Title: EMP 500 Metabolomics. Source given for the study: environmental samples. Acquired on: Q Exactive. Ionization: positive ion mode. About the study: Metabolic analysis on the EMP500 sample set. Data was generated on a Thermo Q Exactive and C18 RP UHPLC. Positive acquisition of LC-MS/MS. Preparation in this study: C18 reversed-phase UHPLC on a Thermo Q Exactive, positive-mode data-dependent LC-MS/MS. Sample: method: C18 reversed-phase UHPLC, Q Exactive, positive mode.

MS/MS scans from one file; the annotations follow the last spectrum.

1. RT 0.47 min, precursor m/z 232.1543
[60.081,11] = C3H10N+;
[85.029,100] = C4H5O2+;
[113.023,5] = C5H5O3+;
[131.034,7] = C5H7O4+;
[144.102,6] = C7H14NO2+;
[156.029,10];
[173.081,20] = C8H13O4+;
[184.024,46];
[208.955,21];
[209.956,5];
[210.028,4];
[228.039,6];
[232.154,41] = precursor
2. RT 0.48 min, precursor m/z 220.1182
[60.045,14] = C2H6NO+;
[69.070,6] = C5H9+;
[72.045,11] = C3H6NO+;
[82.014,5];
[85.028,8] = C4H5O2+;
[85.065,10] = C5H9O+;
[86.096,13] = C5H12N+;
[90.055,100] = C3H8NO2+;
[95.049,6] = C6H7O+;
[98.024,8] = C4H4NO2+;
[99.008,7] = C4H3O3+;
[100.024,28];
[103.075,9] = C5H11O2+;
[113.023,6] = C5H5O3+;
[116.034,18] = C4H6NO3+;
[118.035,8];
[124.076,13] = C7H10NO+;
[132.102,11] = C6H14NO2+;
[136.062,7];
[142.087,10] = C7H12NO2+;
[146.081,8] = C6H12NO3+;
[173.128,9];
[179.981,47];
[184.097,28] = C9H14NO3+;
[197.992,53];
[202.108,39] = C9H16NO4+;
[202.144,22];
[220.117,50] = precursor
3. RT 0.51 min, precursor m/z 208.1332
[58.066,9] = C3H8N+;
[60.081,12] = C3H10N+;
[76.076,1];
[84.960,3];
[91.054,41] = C7H7+;
[92.058,1];
[103.054,11] = C8H7+;
[107.049,9] = C7H7O+;
[116.071,8] = C5H10NO2+;
[120.081,2] = C8H10N+;
[131.049,28] = C9H7O+;
[132.052,1];
[149.060,9] = C9H9O2+;
[185.041,2];
[186.061,2];
[203.052,5];
[208.133,100] = precursor
4. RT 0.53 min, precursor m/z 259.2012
[58.066,5] = C3H8N+;
[60.081,10] = C3H10N+;
[83.060,10] = C4H7N2+;
[84.045,12] = C4H6NO+;
[84.056,6];
[84.081,6] = C5H10N+;
[84.960,7];
[86.097,55] = C5H12N+;
[100.076,9] = C5H10NO+;
[112.076,100] = C6H10NO+;
[128.070,8] = C6H10NO2+;
[130.086,7] = C6H12NO2+;
[132.102,11] = C6H14NO2+;
[138.055,8] = C7H8NO2+;
[143.118,6] = C7H15N2O+;
[157.134,8] = C8H17N2O+;
[184.060,9];
[196.144,5];
[197.128,13] = C10H17N2O2+;
[200.128,5] = C10H18NO3+;
[212.949,9];
[213.987,12];
[218.948,6];
[218.984,6];
[235.964,6];
[242.150,29];
[243.134,12];
[259.201,83] = precursor
5. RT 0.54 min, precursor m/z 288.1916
[70.065,6] = C4H8N+;
[72.081,54] = C4H10N+;
[85.029,7] = C4H5O2+;
[86.096,100] = C5H12N+;
[171.149,6] = C9H19N2O+;
[175.107,16] = C7H15N2O3+;
[185.165,56] = C10H21N2O+;
[213.160,22] = C11H21N2O2+;
[260.098,5]
6. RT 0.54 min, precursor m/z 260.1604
[72.081,4] = C4H10N+;
[83.061,16] = C4H7N2+;
[84.044,26] = C4H6NO+;
[84.056,27] = C3H6N3+;
[84.081,11] = C5H10N+;
[84.960,10];
[86.097,100] = C5H12N+;
[90.055,3];
[102.055,7] = C4H8NO2+;
[112.076,44] = C6H10NO+;
[129.066,12] = C5H9N2O2+;
[132.102,26] = C6H14NO2+;
[138.055,4] = C7H8NO2+;
[143.118,14] = C7H15N2O+;
[157.133,15] = C8H17N2O+;
[166.050,4];
[171.113,9] = C8H15N2O2+;
[172.943,4];
[184.061,28];
[196.145,10] = C10H18N3O+;
[197.129,38] = C10H17N2O2+;
[200.092,3];
[213.987,18];
[218.984,8];
[225.123,4];
[242.150,57] = C11H20N3O3+;
[243.133,28] = C11H19N2O4+;
[260.161,51] = precursor
7. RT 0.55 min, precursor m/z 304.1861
[69.070,3];
[74.060,20] = C3H8NO+;
[84.045,9] = C4H6NO+;
[84.056,21] = C3H6N3+;
[85.029,4];
[86.097,100] = C5H12N+;
[87.100,3];
[88.112,4];
[101.071,8] = C4H9N2O+;
[102.055,4] = C4H8NO2+;
[102.091,3];
[129.066,5] = C5H9N2O2+;
[142.123,4];
[157.134,42] = C8H17N2O+;
[160.061,9] = C6H10NO4+;
[173.092,4];
[185.128,10] = C9H17N2O2+;
[187.144,52] = C9H19N2O2+;
[191.102,11] = C7H15N2O4+;
[197.129,16] = C10H17N2O2+;
[201.124,31] = C9H17N2O3+;
[215.140,23] = C10H19N2O3+;
[242.150,9] = C11H20N3O3+;
[286.175,12] = C13H24N3O4+;
[304.186,55] = precursor
8. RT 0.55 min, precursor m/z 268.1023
[73.029,13] = C3H5O2+;
[75.044,18] = C3H7O2+;
[85.029,24] = C4H5O2+;
[89.060,7] = C4H9O2+;
[99.008,32] = C4H3O3+;
[103.039,14] = C4H7O3+;
[113.023,100] = C5H5O3+;
[125.023,23] = C6H5O3+;
[127.003,34] = C5H3O4+;
[131.034,18] = C5H7O4+;
[136.062,9];
[141.019,26] = C6H5O4+;
[142.026,21] = C6H6O4+•;
[143.034,4] = C6H7O4+;
[152.057,22];
[154.998,10];
[157.050,30] = C7H9O4+;
[159.029,40] = C6H7O5+;
[169.013,7] = C7H5O5+;
[173.008,10] = C6H5O6+;
[173.044,31] = C7H9O5+;
[187.024,80] = C7H7O6+;
[190.989,4];
[201.040,62] = C8H9O6+;
[219.050,18] = C8H11O7+;
[220.982,19];
[221.984,13];
[239.044,4]
9. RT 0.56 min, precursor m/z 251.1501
[72.081,6] = C4H10N+;
[85.029,3] = C4H5O2+;
[86.096,2];
[98.060,2];
[99.008,2];
[113.023,4];
[114.103,18] = C5H12N3+;
[115.087,20] = C5H11N2O+;
[119.019,2];
[121.028,52] = C7H5O2+;
[125.023,2];
[127.003,2];
[136.062,7];
[137.046,11] = C5H5N4O+;
[157.035,3];
[175.045,2];
[191.118,34] = C11H15N2O+;
[192.102,43] = C11H14NO2+;
[205.056,3];
[209.129,4] = C11H17N2O2+;
[223.067,7];
[234.124,33] = C12H16N3O2+;
[235.127,2];
[251.150,100] = precursor
10. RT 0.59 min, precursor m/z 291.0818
[60.045,5] = C2H6NO+;
[84.960,4];
[85.028,8] = C4H5O2+;
[86.097,51] = C5H12N+;
[88.039,4];
[105.070,4] = C8H9+;
[111.045,4];
[113.023,6] = C5H5O3+;
[124.039,5] = C6H6NO2+;
[131.034,26] = C5H7O4+;
[138.019,5] = C6H4NO3+;
[152.034,27] = C7H6NO3+;
[157.014,7] = C6H5O5+;
[168.029,20] = C7H6NO4+;
[170.048,5];
[173.129,34];
[174.132,6];
[177.087,8] = C6H13N2O4+;
[182.009,5] = C7H4NO5+;
[186.041,6] = C7H8NO5+;
[196.024,100] = C8H6NO5+;
[200.019,15] = C7H6NO6+;
[201.124,6];
[214.035,64] = C8H8NO6+;
[232.045,62] = C8H10NO7+;
[242.030,92] = C9H8NO7+;
[258.930,5];
[260.040,64] = C9H10NO8+
11. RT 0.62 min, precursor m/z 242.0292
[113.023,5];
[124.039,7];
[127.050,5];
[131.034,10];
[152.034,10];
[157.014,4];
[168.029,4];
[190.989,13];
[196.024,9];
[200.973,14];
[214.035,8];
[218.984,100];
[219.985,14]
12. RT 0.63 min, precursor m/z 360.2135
[72.081,46] = C4H10N+;
[86.097,100] = C5H12N+;
[130.050,5] = C5H8NO3+;
[148.061,18] = C5H10NO4+;
[185.165,71] = C10H21N2O+;
[199.181,7] = C11H23N2O+;
[213.160,26] = C11H21N2O2+;
[247.128,5] = C10H19N2O5+;
[261.145,5] = C11H21N2O5+
13. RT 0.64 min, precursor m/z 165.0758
[55.019,4];
[55.055,8] = C4H7+;
[57.034,23] = C3H5O+;
[61.029,18] = C2H5O2+;
[69.034,100] = C4H5O+;
[70.037,3];
[71.049,8] = C4H7O+;
[73.029,6] = C3H5O2+;
[81.034,9] = C5H5O+;
[83.049,29] = C5H7O+;
[85.029,38] = C4H5O2+;
[87.044,7] = C4H7O2+;
[91.039,4] = C3H7O3+;
[99.044,25] = C5H7O2+;
[100.024,22];
[101.025,6];
[102.022,3];
[103.039,9] = C4H7O3+;
[111.044,21] = C6H7O2+;
[118.035,7];
[118.963,4];
[119.037,3];
[120.081,7];
[129.055,17] = C6H9O3+;
[136.076,4];
[141.978,13];
[147.065,21] = C6H11O4+;
[165.076,19] = precursor
14. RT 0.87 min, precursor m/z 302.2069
[62.060,4] = C2H8NO+;
[72.081,41] = C4H10N+;
[81.070,8] = C6H9+;
[84.081,4];
[84.960,4];
[85.029,3];
[86.097,93] = C5H12N+;
[102.091,100] = C5H12NO+;
[116.071,4] = C5H10NO2+;
[123.117,29] = C9H15+;
[185.165,60] = C10H21N2O+;
[189.124,10] = C8H17N2O3+;
[199.181,4];
[213.161,19] = C11H21N2O2+;
[256.882,4]
15. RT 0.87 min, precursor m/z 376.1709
[70.065,6] = C4H8N+;
[79.876,7];
[84.044,44] = C4H6NO+;
[86.097,100] = C5H12N+;
[87.100,6];
[88.039,14] = C3H6NO2+;
[102.055,34] = C4H8NO2+;
[132.102,54] = C6H14NO2+;
[157.061,8] = C6H9N2O3+;
[181.061,66] = C8H9N2O3+;
[185.055,8] = C7H9N2O4+;
[199.072,30] = C8H11N2O4+;
[217.082,77] = C8H13N2O5+;
[243.135,11] = C11H19N2O4+;
[245.077,38] = C9H13N2O6+;
[270.325,7];
[294.144,10] = C14H20N3O4+;
[296.910,7]
16. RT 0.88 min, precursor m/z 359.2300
[54.956,3];
[60.065,4];
[70.065,26] = C4H8N+;
[72.081,35] = C4H10N+;
[86.096,100] = C5H12N+;
[113.061,4];
[116.071,7] = C5H10NO2+;
[133.061,6] = C4H9N2O3+;
[143.118,6] = C7H15N2O+;
[185.165,23] = C10H21N2O+;
[199.180,30] = C11H23N2O+;
[213.160,7] = C11H21N2O2+;
[227.176,7] = C12H23N2O2+;
[245.112,21] = C10H17N2O5+;
[268.122,4]
17. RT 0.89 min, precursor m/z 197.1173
[69.034,8] = C4H5O+;
[73.029,30] = C3H5O2+;
[74.931,6];
[81.020,7];
[81.034,6] = C5H5O+;
[81.070,6] = C6H9+;
[84.960,10];
[89.060,8];
[90.063,8];
[91.055,8] = C7H7+;
[95.049,76] = C6H7O+;
[119.086,7] = C9H11+;
[126.955,7];
[131.975,7];
[133.101,9] = C10H13+;
[137.096,9] = C9H13O+;
[141.055,100] = C7H9O3+;
[169.050,77];
[179.107,34] = C11H15O2+
18. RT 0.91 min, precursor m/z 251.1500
[72.081,7] = C4H10N+;
[98.060,2];
[114.103,18] = C5H12N3+;
[115.087,20] = C5H11N2O+;
[121.028,54] = C7H5O2+;
[137.046,6] = C5H5N4O+;
[146.060,2];
[191.118,33] = C11H15N2O+;
[192.102,43] = C11H14NO2+;
[193.105,2];
[209.129,3] = C11H17N2O2+;
[234.124,34] = C12H16N3O2+;
[235.127,2];
[251.150,100] = precursor
19. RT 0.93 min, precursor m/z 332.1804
[72.081,28] = C4H10N+;
[84.045,3];
[86.097,100] = C5H12N+;
[89.071,4] = C3H9N2O+;
[102.055,6] = C4H8NO2+;
[132.102,23] = C6H14NO2+;
[136.043,14];
[149.060,4];
[155.082,13] = C7H11N2O2+;
[173.093,14] = C7H13N2O3+;
[183.077,3];
[185.165,30] = C10H21N2O+;
[187.108,29] = C8H15N2O3+;
[199.181,18] = C11H23N2O+;
[201.087,11] = C8H13N2O4+;
[213.160,12] = C11H21N2O2+;
[215.102,6] = C9H15N2O4+
20. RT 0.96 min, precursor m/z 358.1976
[64.012,6];
[69.896,6];
[70.065,80] = C4H8N+;
[72.081,16] = C4H10N+;
[73.938,6];
[84.044,12] = C4H6NO+;
[86.097,100] = C5H12N+;
[116.071,35] = C5H10NO2+;
[118.086,9] = C5H12NO2+;
[129.065,27] = C5H9N2O2+;
[132.102,7] = C6H14NO2+;
[162.048,7];
[185.166,12] = C10H21N2O+;
[209.092,8] = C10H13N2O3+;
[245.113,88] = C10H17N2O5+;
[267.788,9];
[358.196,10] = precursor
21. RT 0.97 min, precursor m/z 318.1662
[84.045,15] = C4H6NO+;
[86.097,100] = C5H12N+;
[88.040,7] = C3H6NO2+;
[114.055,9] = C5H8NO2+;
[130.050,7] = C5H8NO3+;
[132.102,65] = C6H14NO2+;
[141.066,39] = C6H9N2O2+;
[159.076,86] = C6H11N2O3+;
[160.005,9];
[160.061,8] = C6H10NO4+;
[173.129,24] = C8H17N2O2+;
[183.147,8];
[185.053,6];
[187.071,48] = C7H11N2O4+;
[247.129,9] = C10H19N2O5+;
[287.070,9]
22. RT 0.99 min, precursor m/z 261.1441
[84.045,34] = C4H6NO+;
[86.097,100] = C5H12N+;
[130.050,14] = C5H8NO3+;
[132.102,66] = C6H14NO2+;
[198.112,18] = C10H16NO3+;
[244.118,14] = C11H18NO5+;
[261.147,14] = precursor

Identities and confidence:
1 (232.1543): Lipid: CAR 4:0 (C11H21NO4, [M+H]+). Branching and the place of the chain on the backbone are not determined.
2 (220.1182): Likely formula C9H17NO5 ([M+H]+, ion C9H18NO5+).
Possible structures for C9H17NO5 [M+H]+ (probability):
  pantothenic acid, CC(C)(CO)C(O)C(=O)NCCC(=O)O 17%
  CC(C)(CO)C(O)C(=O)OCCC(N)=O 4%
  other 79%
3 (208.1332): Ion formula C12H18NO2+; adduct and structure open.
4 (259.2012): Ion formula C13H27N2O3+; adduct and structure open.
5 (288.1916): Likely formula C13H25N3O4 ([M+H]+, ion C13H26N3O4+). Likely class: Polypeptides.
Possible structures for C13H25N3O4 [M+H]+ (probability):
  Ile-Val-Gly, CCC(C)C(N)C(=O)NC(C(=O)NCC(=O)O)C(C)C 43%
  Val-Ile-Gly, CCC(C)C(NC(=O)C(N)C(C)C)C(=O)NCC(=O)O 4%
  other 53%
6 (260.1604): Likely formula C11H21N3O4 ([M+H]+, ion C11H22N3O4+). Likely class: Carboxylic acids and derivatives.
Possible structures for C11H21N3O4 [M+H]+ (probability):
  Gln-Ile, CCC(C)C(NC(=O)C(N)CCC(N)=O)C(=O)O 10%
  Gln-Leu, CC(C)CC(NC(=O)C(N)CCC(N)=O)C(=O)O 6%
  other 84%
7 (304.1861): Likely formula C13H25N3O5 ([M+H]+, ion C13H26N3O5+). Likely class: Polypeptides.
Possible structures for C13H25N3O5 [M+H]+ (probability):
  Leu-Ala-Thr, CC(C)CC(N)C(=O)NC(C)C(=O)NC(C(=O)O)C(C)O 11%
  other 89%
8 (268.1023): Likely formula C9H14O8 ([M+NH4]+, ion C9H18NO8+).
9 (251.1501): Likely formula C12H18N4O2 ([M+H]+, ion C12H19N4O2+).
Possible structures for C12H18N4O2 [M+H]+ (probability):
  N-[4-(diaminomethylideneamino)butyl]-4-hydroxybenzamide, NC(N)=NCCCCNC(=O)c1ccc(O)cc1 21%
  other 79%
10 (291.0818): Ion formula C10H15N2O8+; adduct and structure open. Likely class: Carboxylic acids and derivatives.
11 (242.0292): Unassigned.
12 (360.2135): Likely formula C16H29N3O6 ([M+H]+, ion C16H30N3O6+). Likely class: Polypeptides.
Possible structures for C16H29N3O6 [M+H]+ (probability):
  Ile-Val-Glu, CCC(C)C(N)C(=O)NC(C(=O)NC(CCC(=O)O)C(=O)O)C(C)C 48%
  Leu-Val-Glu, CC(C)CC(N)C(=O)NC(C(=O)NC(CCC(=O)O)C(=O)O)C(C)C 6%
  Val-Ile-Glu, CCC(C)C(NC(=O)C(N)C(C)C)C(=O)NC(CCC(=O)O)C(=O)O 4%
  other 42%
13 (165.0758): Ion formula C6H13O5+; adduct and structure open. Likely class: Organooxygen compounds.
Possible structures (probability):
  Mannitol, OCC(O)C(O)C(O)C(O)CO as [M+H-H2O]+ 30%
  1,5-anhydro-glucitol, OCC1OCC(O)C(O)C1O as [M+H]+ 8%
  2-(hydroxymethyl)pentane-1,2,3,4,5-pentol, OCC(O)C(O)C(O)(CO)CO as [M+H-H2O]+ 4%
  OCC(O)C(O)C(O)CC(O)O as [M+H-H2O]+ (in silico) 3%
  other 55%
14 (302.2069): Likely formula C14H27N3O4 ([M+H]+, ion C14H28N3O4+). Likely class: Polypeptides.
15 (376.1709): Likely formula C15H25N3O8 ([M+H]+, ion C15H26N3O8+). Likely class: Polypeptides.
Possible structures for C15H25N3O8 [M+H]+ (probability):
  Asp-Glu-Leu, CC(C)CC(NC(=O)C(CCC(=O)O)NC(=O)C(N)CC(=O)O)C(=O)O 10%
  Asp-Glu-Ile, CCC(C)C(NC(=O)C(CCC(=O)O)NC(=O)C(N)CC(=O)O)C(=O)O 7%
  Glu-Asp-Ile, CCC(C)C(NC(=O)C(CC(=O)O)NC(=O)C(N)CCC(=O)O)C(=O)O 4%
  other 79%
16 (359.2300): Likely formula C16H30N4O5 ([M+H]+, ion C16H31N4O5+). Likely class: Polypeptides.
17 (197.1173): Ion formula C11H17O3+; adduct and structure open.
Possible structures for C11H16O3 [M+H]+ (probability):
  4-methyl-4-(4-methylpent-3-enyl)-1,3-dioxin-2-one, CC(C)=CCCC1(C)C=COC(=O)O1 8%
  COC1=CC(O)C(=O)C(C(C)(C)C)=C1 (in silico) 3%
  other 89%
18 (251.1500): Likely formula C12H18N4O2 ([M+H]+, ion C12H19N4O2+).
Possible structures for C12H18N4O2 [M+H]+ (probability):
  N-[4-(diaminomethylideneamino)butyl]-4-hydroxybenzamide, NC(N)=NCCCCNC(=O)c1ccc(O)cc1 21%
  other 79%
19 (332.1804): Likely formula C14H25N3O6 ([M+H]+, ion C14H26N3O6+).
20 (358.1976): Likely formula C16H27N3O6 ([M+H]+, ion C16H28N3O6+).
21 (318.1662): Likely formula C13H23N3O6 ([M+H]+, ion C13H24N3O6+).
22 (261.1441): Putatively gamma-Glutamylleucine (C11H20N2O5, [M+H]+): CC(C)CC(NC(=O)CCC(N)C(=O)O)C(=O)O A positional isomer or stereoisomer could give the same spectrum. (Carboxylic acids and derivatives)
